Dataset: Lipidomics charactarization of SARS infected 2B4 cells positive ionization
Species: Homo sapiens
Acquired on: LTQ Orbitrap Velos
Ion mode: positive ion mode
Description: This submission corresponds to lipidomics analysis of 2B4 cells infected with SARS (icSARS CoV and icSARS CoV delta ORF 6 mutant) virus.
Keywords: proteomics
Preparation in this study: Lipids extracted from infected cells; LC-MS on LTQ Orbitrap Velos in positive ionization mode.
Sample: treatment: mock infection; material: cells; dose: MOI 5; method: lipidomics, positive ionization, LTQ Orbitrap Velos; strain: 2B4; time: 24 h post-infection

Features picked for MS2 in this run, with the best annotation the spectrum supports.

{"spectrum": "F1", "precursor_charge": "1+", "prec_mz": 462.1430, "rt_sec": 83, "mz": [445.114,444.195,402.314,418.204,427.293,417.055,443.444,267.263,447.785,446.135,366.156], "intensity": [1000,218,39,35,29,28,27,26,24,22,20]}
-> Unassigned.

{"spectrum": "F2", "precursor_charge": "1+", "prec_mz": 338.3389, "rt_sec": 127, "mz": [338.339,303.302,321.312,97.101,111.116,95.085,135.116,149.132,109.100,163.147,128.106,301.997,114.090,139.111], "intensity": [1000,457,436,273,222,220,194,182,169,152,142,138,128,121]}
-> Likely formula C22H43NO ([M+H]+, ion C22H44NO+).

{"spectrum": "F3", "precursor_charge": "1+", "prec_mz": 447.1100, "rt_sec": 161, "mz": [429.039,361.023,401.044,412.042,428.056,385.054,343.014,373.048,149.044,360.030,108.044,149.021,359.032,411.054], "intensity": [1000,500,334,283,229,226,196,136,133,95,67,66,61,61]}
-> Unassigned.

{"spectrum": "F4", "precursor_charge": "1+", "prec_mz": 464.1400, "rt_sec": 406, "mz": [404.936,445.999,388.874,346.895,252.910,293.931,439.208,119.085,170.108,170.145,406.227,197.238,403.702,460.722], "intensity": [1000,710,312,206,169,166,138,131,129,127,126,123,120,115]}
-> Not annotated.

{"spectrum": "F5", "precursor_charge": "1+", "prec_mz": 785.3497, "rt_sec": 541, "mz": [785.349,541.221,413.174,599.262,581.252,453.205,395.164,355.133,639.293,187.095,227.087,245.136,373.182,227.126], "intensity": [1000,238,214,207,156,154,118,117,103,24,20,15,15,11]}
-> Fragment formulas: 599.262 C27H44NaO13+, 541.221 C24H38NaO12+, 453.205 C21H34NaO9+, 413.174 C18H30NaO9+. Likely formula C36H58O17 ([M+Na]+, ion C36H58NaO17+).

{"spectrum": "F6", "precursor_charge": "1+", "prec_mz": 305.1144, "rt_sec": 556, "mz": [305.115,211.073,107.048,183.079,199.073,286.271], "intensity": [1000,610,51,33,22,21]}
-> Main product ions: 211.073 C14H11O2+, 107.048 C7H7O+. Likely formula C20H16O3 ([M+H]+, ion C20H17O3+).
Chance of each structure for C20H16O3 [M+H]+: 4-[2,2-bis(4-hydroxyphenyl)ethenyl]phenol, Oc1ccc(C=C(c2ccc(O)cc2)c2ccc(O)cc2)cc1: 0.19; Cc1cc(C(=C2C=CC(=O)C=C2)c2ccc(O)cc2)ccc1O: 0.14; none of these: 0.67

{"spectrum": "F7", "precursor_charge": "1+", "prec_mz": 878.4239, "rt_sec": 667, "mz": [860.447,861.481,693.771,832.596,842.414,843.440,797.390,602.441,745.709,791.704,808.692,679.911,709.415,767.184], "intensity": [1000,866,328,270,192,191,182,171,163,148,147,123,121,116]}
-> Unassigned.

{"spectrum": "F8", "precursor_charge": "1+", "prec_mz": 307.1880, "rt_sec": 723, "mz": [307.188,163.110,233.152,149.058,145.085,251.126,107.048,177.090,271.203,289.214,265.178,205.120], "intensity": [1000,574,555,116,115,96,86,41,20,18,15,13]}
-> Composition C18H27O4+; not identified further.

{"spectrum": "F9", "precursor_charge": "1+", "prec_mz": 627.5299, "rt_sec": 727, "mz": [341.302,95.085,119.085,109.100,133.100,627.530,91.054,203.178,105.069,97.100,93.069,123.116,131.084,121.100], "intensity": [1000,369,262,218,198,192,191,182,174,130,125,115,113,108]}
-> Likely formula C41H72O5 ([M+H-H2O]+, ion C41H71O4+).

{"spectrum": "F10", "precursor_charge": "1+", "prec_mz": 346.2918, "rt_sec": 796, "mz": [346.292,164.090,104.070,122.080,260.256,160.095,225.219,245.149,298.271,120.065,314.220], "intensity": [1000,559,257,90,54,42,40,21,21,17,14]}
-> Composition C19H40NO4+; not identified further.

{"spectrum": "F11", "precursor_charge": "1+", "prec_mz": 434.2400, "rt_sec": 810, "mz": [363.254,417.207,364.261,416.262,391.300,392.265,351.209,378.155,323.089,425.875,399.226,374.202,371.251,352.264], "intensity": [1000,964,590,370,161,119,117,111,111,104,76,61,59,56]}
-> Not annotated.

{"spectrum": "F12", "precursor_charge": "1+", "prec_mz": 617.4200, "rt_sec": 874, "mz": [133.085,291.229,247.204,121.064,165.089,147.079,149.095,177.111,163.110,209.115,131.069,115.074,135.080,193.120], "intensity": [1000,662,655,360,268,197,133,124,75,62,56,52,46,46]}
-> Neutral formula C33H60O10 ([M+H]+); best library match Nonoxynol-9, SMILES CCCCCCCCCc1ccc(OCCOCCOCCOCCOCCOCCOCCOCCOCCO)cc1.

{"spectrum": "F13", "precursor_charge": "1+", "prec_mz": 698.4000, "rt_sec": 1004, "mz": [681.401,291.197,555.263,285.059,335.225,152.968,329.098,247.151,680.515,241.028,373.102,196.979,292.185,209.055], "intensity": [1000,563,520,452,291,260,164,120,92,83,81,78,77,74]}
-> Unknown.

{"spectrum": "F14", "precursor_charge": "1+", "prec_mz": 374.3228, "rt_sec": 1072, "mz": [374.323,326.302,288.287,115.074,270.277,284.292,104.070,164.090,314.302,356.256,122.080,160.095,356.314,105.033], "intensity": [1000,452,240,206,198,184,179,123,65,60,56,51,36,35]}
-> Best ion formula, uncertain: C21H44NO4+.

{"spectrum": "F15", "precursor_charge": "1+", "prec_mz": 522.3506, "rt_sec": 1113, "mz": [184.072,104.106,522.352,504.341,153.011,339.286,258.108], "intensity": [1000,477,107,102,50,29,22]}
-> LPC 18:1, C26H52NO7P, [M+H]+; lysophosphatidylcholine by its class-specific fragments.

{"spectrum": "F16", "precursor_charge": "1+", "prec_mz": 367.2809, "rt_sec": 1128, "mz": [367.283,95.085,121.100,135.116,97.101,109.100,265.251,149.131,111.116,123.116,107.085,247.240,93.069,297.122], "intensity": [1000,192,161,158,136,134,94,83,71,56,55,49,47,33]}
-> Composition C22H39O4+; not identified further.

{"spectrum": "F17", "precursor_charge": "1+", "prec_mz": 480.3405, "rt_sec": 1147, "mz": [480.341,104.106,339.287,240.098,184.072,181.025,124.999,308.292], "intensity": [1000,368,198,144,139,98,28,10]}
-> Main product ions: 339.287 C21H39O3+, 240.098 C8H19NO5P+, 184.072 C5H15NO4P+, 104.106 C5H14NO+. Likely formula C24H50NO6P ([M+H]+, ion C24H51NO6P+).

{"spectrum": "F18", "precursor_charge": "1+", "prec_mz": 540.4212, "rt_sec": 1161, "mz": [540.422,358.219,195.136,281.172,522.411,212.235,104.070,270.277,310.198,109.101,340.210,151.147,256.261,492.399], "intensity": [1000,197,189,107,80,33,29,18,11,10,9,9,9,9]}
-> Best ion formula, uncertain: C31H58NO6+.

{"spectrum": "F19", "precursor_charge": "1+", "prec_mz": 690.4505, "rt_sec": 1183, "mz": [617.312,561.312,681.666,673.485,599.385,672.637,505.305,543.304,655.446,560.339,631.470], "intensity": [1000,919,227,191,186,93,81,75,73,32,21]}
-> Not annotated.

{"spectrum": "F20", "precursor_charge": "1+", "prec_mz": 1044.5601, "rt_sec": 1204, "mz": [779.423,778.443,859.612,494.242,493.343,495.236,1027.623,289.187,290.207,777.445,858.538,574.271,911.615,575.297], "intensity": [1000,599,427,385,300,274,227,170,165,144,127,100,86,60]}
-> No confident match or formula.

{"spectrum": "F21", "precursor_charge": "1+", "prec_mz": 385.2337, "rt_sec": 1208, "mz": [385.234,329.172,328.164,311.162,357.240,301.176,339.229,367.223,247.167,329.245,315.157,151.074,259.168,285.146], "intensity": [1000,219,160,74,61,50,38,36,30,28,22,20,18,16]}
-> Composition C24H33O4+; not identified further.

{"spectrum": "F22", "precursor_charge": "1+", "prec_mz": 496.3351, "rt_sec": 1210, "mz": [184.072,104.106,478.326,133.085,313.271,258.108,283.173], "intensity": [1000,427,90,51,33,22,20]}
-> Main product ions: 478.326 C24H49NO6P+, 184.072 C5H15NO4P+, 104.106 C5H14NO+. lysophosphatidylcholine; LPC 16:0; C24H50NO7P; [M+H]+.

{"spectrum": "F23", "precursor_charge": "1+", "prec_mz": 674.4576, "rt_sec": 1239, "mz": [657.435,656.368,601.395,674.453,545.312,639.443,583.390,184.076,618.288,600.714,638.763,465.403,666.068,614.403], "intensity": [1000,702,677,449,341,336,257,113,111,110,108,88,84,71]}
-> Unknown.

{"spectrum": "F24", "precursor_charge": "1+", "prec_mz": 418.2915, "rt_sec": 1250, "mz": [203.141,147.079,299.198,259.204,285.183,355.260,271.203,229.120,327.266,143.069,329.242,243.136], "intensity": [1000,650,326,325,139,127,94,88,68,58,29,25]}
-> Composition C25H40NO4+; not identified further.

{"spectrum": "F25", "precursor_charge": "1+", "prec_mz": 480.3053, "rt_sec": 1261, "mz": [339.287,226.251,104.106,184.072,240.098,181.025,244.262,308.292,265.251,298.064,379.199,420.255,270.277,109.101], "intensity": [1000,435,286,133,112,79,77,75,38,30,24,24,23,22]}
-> Composition C23H47NO7P+; not identified further.

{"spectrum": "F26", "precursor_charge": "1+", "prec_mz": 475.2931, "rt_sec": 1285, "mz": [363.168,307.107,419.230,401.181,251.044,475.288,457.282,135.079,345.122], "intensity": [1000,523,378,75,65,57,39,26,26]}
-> Likely formula C28H43O4P ([M+H]+, ion C28H44O4P+).
Chance of each structure for C28H43O4P [M+H]+: bis(2,4-ditert-butylphenyl) hydrogen phosphate, CC(C)(C)c1ccc(OP(=O)(O)Oc2ccc(C(C)(C)C)cc2C(C)(C)C)c(C(C)(C)C)c1: 0.35; none of these: 0.65

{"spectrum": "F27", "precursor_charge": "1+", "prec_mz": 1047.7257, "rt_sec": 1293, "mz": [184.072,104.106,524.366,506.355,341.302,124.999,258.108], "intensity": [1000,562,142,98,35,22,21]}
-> Composition C52H109N2O14P2+; not identified further.

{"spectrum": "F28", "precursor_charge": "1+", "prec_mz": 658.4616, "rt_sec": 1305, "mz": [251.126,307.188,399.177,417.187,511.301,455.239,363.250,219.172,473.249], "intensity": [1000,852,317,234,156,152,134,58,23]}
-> Likely formula C39H60O7 ([M+NH4]+, ion C39H64NO7+). Class: Benzene and substituted derivatives.
Chance of each structure for C39H60O7 [M+NH4]+: CC(CO)(COC(=O)CCc1cc(C(C)(C)C)c(O)c(C(C)(C)C)c1)COC(=O)CCc1cc(C(C)(C)C)c(O)c(C(C)(C)C)c1 (in silico): 0.16; none of these: 0.84

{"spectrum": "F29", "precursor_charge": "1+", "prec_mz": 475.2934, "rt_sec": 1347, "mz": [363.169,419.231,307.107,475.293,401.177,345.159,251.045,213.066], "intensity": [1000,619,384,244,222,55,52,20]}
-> Likely formula C28H43O4P ([M+H]+, ion C28H44O4P+). Class: Organic phosphoric acids and derivatives.
Chance of each structure for C28H43O4P [M+H]+: bis(2,4-ditert-butylphenyl) hydrogen phosphate, CC(C)(C)c1ccc(OP(=O)(O)Oc2ccc(C(C)(C)C)cc2C(C)(C)C)c(C(C)(C)C)c1: 0.35; none of these: 0.65

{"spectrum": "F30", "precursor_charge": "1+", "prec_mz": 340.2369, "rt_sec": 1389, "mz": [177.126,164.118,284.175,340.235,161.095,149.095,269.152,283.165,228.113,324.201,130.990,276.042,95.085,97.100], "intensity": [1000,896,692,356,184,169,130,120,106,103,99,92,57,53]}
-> Fragments: 269.152 C18H21O2+, 177.126 C12H17O+, 161.095 C11H13O+, 149.095 C10H13O+. Putatively 2,2`-Methylenebis(6-tert-butyl-p-cresol) (C23H32O2, [M]+): Cc1cc(Cc2cc(C)cc(C(C)(C)C)c2O)c(O)c(C(C)(C)C)c1

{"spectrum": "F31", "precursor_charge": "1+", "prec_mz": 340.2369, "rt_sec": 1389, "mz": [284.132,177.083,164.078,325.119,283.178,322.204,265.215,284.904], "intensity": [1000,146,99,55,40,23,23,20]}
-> No confident match or formula.

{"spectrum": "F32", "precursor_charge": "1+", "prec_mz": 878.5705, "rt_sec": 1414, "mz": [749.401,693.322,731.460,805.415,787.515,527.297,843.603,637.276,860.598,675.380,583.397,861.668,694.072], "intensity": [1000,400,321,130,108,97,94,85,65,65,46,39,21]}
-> No confident match or formula.

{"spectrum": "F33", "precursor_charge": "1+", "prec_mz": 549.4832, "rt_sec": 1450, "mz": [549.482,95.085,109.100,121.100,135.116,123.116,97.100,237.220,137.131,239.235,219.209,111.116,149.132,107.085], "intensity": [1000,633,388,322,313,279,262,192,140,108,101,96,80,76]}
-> Likely formula C35H66O5 ([M+H-H2O]+, ion C35H65O4+).
